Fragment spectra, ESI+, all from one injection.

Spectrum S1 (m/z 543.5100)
++++ [over 70%]: 256.227 [C15H30NO2+] | ++ [10 to 30%]: 270.243 [C16H32NO2+]	274.238 [C15H32NO3+] | + [up to 10%]: 92.071 [C3H10NO2+]	480.441 [C30H58NO3+ (loss of C2H9NO)]	498.451	288.252
-> Best ion formula, uncertain: C32H67N2O4+. Estimated probability 0.84. RT = 6.4 min

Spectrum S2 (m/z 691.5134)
++++ [over 70%]: 691.513 [precursor] | ++ [10 to 30%]: 573.489	421.255 [C22H38NaO6+]	95.086 [C7H11+]	551.504	141.016 [C4H6NaO4+] | + [up to 10%]: 109.101 [C8H13+]	81.070 [C6H9+]	85.101 [C6H13+]	550.487	484.030	523.859	83.086 [C6H11+]	633.494	125.920	388.006	186.139	102.874	86.042	81.977	77.983
-> Best ion formula, uncertain: C39H72NaO8+. RT = 6.4 min

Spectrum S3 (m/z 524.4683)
++++ [over 70%]: 270.243 [C16H32NO2+] | ++ [10 to 30%]: 256.227 [C15H30NO2+]	288.253 [C16H34NO3+] | + [up to 10%]: 92.071 [C3H10NO2+]	282.242 [C17H32NO2+]	506.455
-> Ion C32H62NO4+, likely [M+H]+ of C32H61NO4; structure open. Estimated probability 0.75. RT = 6.5 min

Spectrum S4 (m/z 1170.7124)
++++ [over 70%]: 172.134 [C9H18NO2+] | +++ [30 to 70%]: 314.196	357.238	200.128 [C10H18NO3+]	186.113 [C9H16NO3+]	154.123 [C9H16NO+]	158.118 [C8H16NO2+] | ++ [10 to 30%]: 182.118 [C10H16NO2+]	296.186 [C16H26NO4+]	385.235	499.303	286.164 [C14H24NO5+]	168.102 [C9H14NO2+]	339.229	556.357	140.107 [C8H14NO+] | + [up to 10%]: 268.155 [C14H22NO4+]	538.349	801.415	481.295	461.210	1125.690
-> Ion C57H100N7O18+, likely [M+NH4]+ of C57H96N6O18; structure open. Estimated probability 0.95. RT = 6.6 min.
Chance of each structure for C57H96N6O18 [M+NH4]+: Cereulide, CC(C)CC1OC(=O)C(C(C)C)N=C(O)C(C(C)C)OC(=O)C(C)N=C(O)C(CC(C)C)OC(=O)C(C(C)C)N=C(O)C(C(C)C)OC(=O)C(C)N=C(O)C(CC(C)C)OC(=O)C(C(C)C)N=C(O)C(C(C)C)OC(=O)C(C)N=C1O 0.30 | not listed 0.70

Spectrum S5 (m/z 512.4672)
++++ [over 70%]: 270.243 [C16H32NO2+] | ++ [10 to 30%]: 288.253 [C16H34NO3+]	92.071 [C3H10NO2+] | + [up to 10%]: 256.227 [C15H30NO2+]	494.458
-> Best ion formula, uncertain: C31H62NO4+. Estimated probability 0.87. RT = 6.6 min

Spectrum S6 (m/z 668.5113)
++++ [over 70%]: 399.274 [C22H39O6+]	299.258 [C18H35O3+] | +++ [30 to 70%]: 95.086 [C7H11+]	175.060 [C7H11O5+]	81.070 [C6H9+]	101.023 [C4H5O3+]	533.461 [C37H59NO+•] | ++ [10 to 30%]: 109.101 [C8H13+]	217.195 [C16H25+]	151.148 [C11H19+]	83.086 [C6H11+]	85.102 [C6H13+] | + [up to 10%]: 121.101 [C9H13+]	123.117 [C9H15+]	133.101 [C10H13+]	97.101 [C7H13+]	235.206 [C16H27O+]	409.255	385.259 [C21H37O6+]	93.070 [C7H9+]	309.243 [C19H33O3+]	157.050 [C7H9O4+]
-> The ion is C38H70NO8+. Class: Glycerolipids. Estimated probability 0.95. RT = 6.7 min

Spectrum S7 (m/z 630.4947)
++++ [over 70%]: 495.441 [C31H59O4+]	371.243 [C20H35O6+]	271.227 [C16H31O3+] | +++ [30 to 70%]: 399.275 [C22H39O6+]	299.258 [C18H35O3+]	95.086 [C7H11+]	81.070 [C6H9+]	109.101 [C8H13+]	97.101 [C7H13+] | ++ [10 to 30%]: 83.086 [C6H11+]	175.060 [C7H11O5+]	123.117 [C9H15+]	101.023 [C4H5O3+]	85.101 [C6H13+]	111.117 [C8H15+] | + [up to 10%]: 137.133 [C10H17+]	215.202	151.148 [C11H19+]	243.233	125.133
-> Ion C35H68NO8+, likely [M+NH4]+ of C35H64O8; structure open. Class: Glycerolipids. Estimated probability 1.00. RT = 6.8 min

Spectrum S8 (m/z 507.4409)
++++ [over 70%]: 507.442 [precursor] | +++ [30 to 70%]: 81.070 [C6H9+]	95.086 [C7H11+]	83.086 [C6H11+]	97.101 [C7H13+]	109.101 [C8H13+] | ++ [10 to 30%]: 123.117 [C9H15+]	121.101 [C9H13+] | + [up to 10%]: 135.117 [C10H15+]	93.070 [C7H9+]	79.055 [C6H7+]	85.101 [C6H13+]	237.222 [C16H29O+]	137.132 [C10H17+]	111.116 [C8H15+]	219.211 [C16H27+]	107.086 [C8H11+]	440.246	230.139	440.164	149.132 [C11H17+]	137.008
-> Ion C32H59O4+, likely [M+H-H2O]+ of C32H60O5; structure open. Class: Glycerolipids. Estimated probability 0.93. RT = 6.8 min

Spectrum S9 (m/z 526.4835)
++++ [over 70%]: 270.243 [C16H32NO2+] | ++ [10 to 30%]: 256.227 [C15H30NO2+]	284.258 [C17H34NO2+]	92.071 [C3H10NO2+]	288.253 [C16H34NO3+] | + [up to 10%]: 274.238	508.474	312.289
-> The ion is C32H64NO4+. Estimated probability 1.00. RT = 6.8 min

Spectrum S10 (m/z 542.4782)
++++ [over 70%]: 271.227 [C16H31O3+]	311.258 [C19H35O3+] | +++ [30 to 70%]: 507.441 [C32H59O4+ (loss of H2O + NH3)] | ++ [10 to 30%]: 81.070 [C6H9+]	95.086 [C7H11+]	83.086 [C6H11+]	97.101 [C7H13+]	109.101 [C8H13+]	123.117 [C9H15+] | + [up to 10%]: 135.117 [C10H15+]	85.101 [C6H13+]	121.101 [C9H13+]	149.133	237.221	346.208	111.117	192.783	107.086	471.275
-> Level 3: DG 13:0_16:1 | C32H60O5 | [M+NH4]+. RT = 6.9 min

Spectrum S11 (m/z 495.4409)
++++ [over 70%]: 495.441 [precursor] | +++ [30 to 70%]: 95.085 [C7H11+]	109.101 [C8H13+]	81.070 [C6H9+]	97.101 [C7H13+] | ++ [10 to 30%]: 123.117 [C9H15+]	85.101 [C6H13+]	83.086 [C6H11+] | + [up to 10%]: 111.117 [C8H15+]	225.231	101.858
-> Best ion formula, uncertain: C31H59O4+. Estimated probability 0.80. RT = 7.0 min

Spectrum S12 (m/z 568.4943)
++++ [over 70%]: 299.258 [C18H35O3+] | +++ [30 to 70%]: 95.086 [C7H11+]	533.457 [C34H61O4+ (loss of H2O + NH3)] | ++ [10 to 30%]: 81.070 [C6H9+]	109.101 [C8H13+]	83.086 [C6H11+] | + [up to 10%]: 123.117 [C9H15+]	85.101 [C6H13+]	97.101 [C7H13+]	217.196 [C16H25+]	135.117 [C10H15+]	111.117 [C8H15+]	137.132	311.256	309.242	133.101	151.148	285.243	235.206	121.102	119.964	119.032
-> [M+NH4]+ of DG 15:0_16:2, C34H62O5 (rule-based lipid annotation). RT = 7.0 min

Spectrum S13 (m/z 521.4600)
++++ [over 70%]: 521.457 [precursor] | +++ [30 to 70%]: 95.086 [C7H11+]	81.070 [C6H9+]	83.086 [C6H11+]	109.101 [C8H13+] | ++ [10 to 30%]: 97.101 [C7H13+]	123.117 [C9H15+] | + [up to 10%]: 121.101 [C9H13+]	85.102 [C6H13+]	107.086 [C8H11+]	251.132	145.819	107.914
-> Ion C33H61O4+, likely [M+H-H2O]+ of C33H62O5; structure open. Class: Glycerolipids. Estimated probability 0.94. RT = 7.0 min

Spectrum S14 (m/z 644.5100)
++++ [over 70%]: 509.457 [C32H61O4+] | +++ [30 to 70%]: 371.243 [C20H35O6+]	95.086 [C7H11+]	385.259 [C21H37O6+]	109.101 [C8H13+] | ++ [10 to 30%]: 413.288 [C23H41O6+]	271.226 [C16H31O3+]	81.070 [C6H9+]	97.101 [C7H13+]	285.242 [C17H33O3+]	83.086 [C6H11+]	101.023 [C4H5O3+]	123.117 [C9H15+]	299.258 [C18H35O3+]	399.273 [C22H39O6+]	313.274 [C19H37O3+]	175.061 [C7H11O5+]	85.101 [C6H13+] | + [up to 10%]: 111.117 [C8H15+]	357.229 [C19H33O6+]	137.133 [C10H17+]	206.783
-> Ion C36H70NO8+, likely [M+NH4]+ of C36H66O8; structure open. Class: Glycerolipids. Estimated probability 1.00. RT = 7.0 min

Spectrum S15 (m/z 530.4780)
++++ [over 70%]: 271.227 [C16H31O3+]	299.258 [C18H35O3+] | +++ [30 to 70%]: 495.442 [C31H59O4+ (loss of H2O + NH3)] | ++ [10 to 30%]: 95.086 [C7H11+]	81.070 [C6H9+]	83.086 [C6H11+]	109.101 [C8H13+] | + [up to 10%]: 123.117 [C9H15+]	97.101 [C7H13+]	85.101 [C6H13+]	111.117 [C8H15+]	197.083	425.817	403.181	226.268	425.884	89.060
-> Head-group and chain ions give diacylglycerol: DG 13:0_15:0, C31H60O5, [M+NH4]+. RT = 7.1 min

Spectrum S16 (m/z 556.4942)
++++ [over 70%]: 271.227 [C16H31O3+]	521.457 [C33H61O4+ (loss of H2O + NH3)] | +++ [30 to 70%]: 325.273 [C20H37O3+] | ++ [10 to 30%]: 95.085 [C7H11+]	109.101 [C8H13+]	83.086 [C6H11+]	97.101 [C7H13+]	81.070 [C6H9+]	285.242 [C17H33O3+]	123.117 [C9H15+] | + [up to 10%]: 135.117 [C10H15+]	121.101 [C9H13+]	311.260	111.117 [C8H15+]	107.085	297.241	383.224	383.370	85.101	299.260	149.134	433.930
-> Lipid: DG 13:0_17:1 (C33H62O5, [M+NH4]+). RT = 7.1 min

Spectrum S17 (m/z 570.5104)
++++ [over 70%]: 535.473 [C34H63O4+ (loss of H2O + NH3)] | ++ [10 to 30%]: 95.086 [C7H11+]	81.070 [C6H9+]	299.257 [C18H35O3+]	83.086 [C6H11+]	311.258 [C19H35O3+]	97.101 [C7H13+]	109.101 [C8H13+] | + [up to 10%]: 121.101 [C9H13+]	123.117 [C9H15+]	85.102 [C6H13+]	111.117 [C8H15+]	135.117	285.243	325.274	107.086	137.133	538.462	176.932	77.945	149.132	482.497
-> Level 3: DG 15:0_16:1 | C34H64O5 | [M+NH4]+. RT = 7.3 min

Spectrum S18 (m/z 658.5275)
++++ [over 70%]: 399.275 [C22H39O6+]	523.472 [C33H63O4+]	299.258 [C18H35O3+] | +++ [30 to 70%]: 95.086 [C7H11+] | ++ [10 to 30%]: 109.102 [C8H13+]	81.070 [C6H9+]	83.086 [C6H11+]	97.101 [C7H13+]	175.060 [C7H11O5+]	101.024 [C4H5O3+]	371.243 [C20H35O6+]	85.101 [C6H13+]	271.228 [C16H31O3+]	123.117 [C9H15+]	427.305 [C24H43O6+]	111.117 [C8H15+] | + [up to 10%]: 327.290 [C20H39O3+]	243.232 [C15H31O2+]	137.133 [C10H17+]	399.221	151.149	125.133
-> Ion C37H72NO8+, likely [M+NH4]+ of C37H68O8; structure open. Class: Glycerolipids. Estimated probability 1.00. RT = 7.4 min

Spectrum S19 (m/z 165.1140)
++++ [over 70%]: 165.114 [precursor]	83.061 [C4H7N2+ (loss of C4H6N2)] | +++ [30 to 70%]: 148.087 [C8H10N3+ (loss of NH3)] | ++ [10 to 30%]: 124.087 [C6H10N3+ (loss of C2H3N)]	107.060 [C6H7N2+ (loss of C2H6N2)] | + [up to 10%]: 123.092 [C7H11N2+ (loss of CH2N2)]	147.092	124.076	122.071
-> The ion is C8H13N4+. Estimated probability 1.00. RT = 7.7 min

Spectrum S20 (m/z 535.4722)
++++ [over 70%]: 535.472 [precursor]	81.070 [C6H9+]	95.086 [C7H11+] | +++ [30 to 70%]: 83.086 [C6H11+]	109.101 [C8H13+]	97.101 [C7H13+] | ++ [10 to 30%]: 123.117 [C9H15+]	135.117 [C10H15+]	121.101 [C9H13+]	85.101 [C6H13+]	111.117 [C8H15+]	107.086 [C8H11+] | + [up to 10%]: 149.133 [C11H17+]	137.133 [C10H17+]	93.070 [C7H9+]	79.055 [C6H7+]	237.223 [C16H29O+]	85.065 [C5H9O+]	97.065 [C6H9O+]	99.080 [C6H11O+]	178.911	163.147
-> The ion is C34H63O4+. Class: Glycerolipids. Estimated probability 0.99. RT = 7.7 min

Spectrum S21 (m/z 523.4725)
++++ [over 70%]: 523.473 [precursor]	95.086 [C7H11+] | +++ [30 to 70%]: 81.070 [C6H9+]	109.101 [C8H13+] | ++ [10 to 30%]: 97.101 [C7H13+]	83.086 [C6H11+]	85.101 [C6H13+]	123.117 [C9H15+]	111.117 [C8H15+] | + [up to 10%]: 137.133 [C10H17+]	151.149 [C11H19+]	366.961	220.195	352.298	79.055
-> Best ion formula, uncertain: C33H63O4+. Estimated probability 0.66. RT = 7.7 min

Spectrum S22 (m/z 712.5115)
++++ [over 70%]: 523.472 [C33H63O4+] | ++ [10 to 30%]: 95.086 [C7H11+]	120.966	164.009	81.070 [C6H9+]	109.101 [C8H13+]	83.086 [C6H11+] | + [up to 10%]: 97.101 [C7H13+]	198.975	123.117 [C9H15+]	571.471	111.117 [C8H15+]	85.101 [C6H13+]	549.486 [C35H65O4+]	299.259 [C18H35O3+]	669.448	137.133
-> phosphatidylglycerol (or its isomer BMP); PG 30:0; C36H71O10P; [M+NH4]+. RT = 7.7 min

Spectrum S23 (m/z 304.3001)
++++ [over 70%]: 304.300 [precursor] | +++ [30 to 70%]: 91.054 [C7H7+] | ++ [10 to 30%]: 212.238 [C14H30N+ (loss of C7H8)] | + [up to 10%]: 90.977	136.112 [C9H14N+]	245.140
-> Benzododecinium, CCCCCCCCCCCC[N+](C)(C)Cc1ccccc1 or a close isomer (C21H38N, [M]+). Class: Benzene and substituted derivatives. Estimated probability 0.96. RT = 7.7 min.
Chance of each structure for C21H38N [M]+: Benzododecinium, CCCCCCCCCCCC[N+](C)(C)Cc1ccccc1 0.49 | not listed 0.51

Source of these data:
Organism: Bacillus cereus
Instrument: Q Exactive
Preparation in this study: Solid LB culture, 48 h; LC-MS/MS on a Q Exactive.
Genotype: eps mutant
Medium: LB agar
Time: 48 h
Strain: AH187
Title: Baccereus
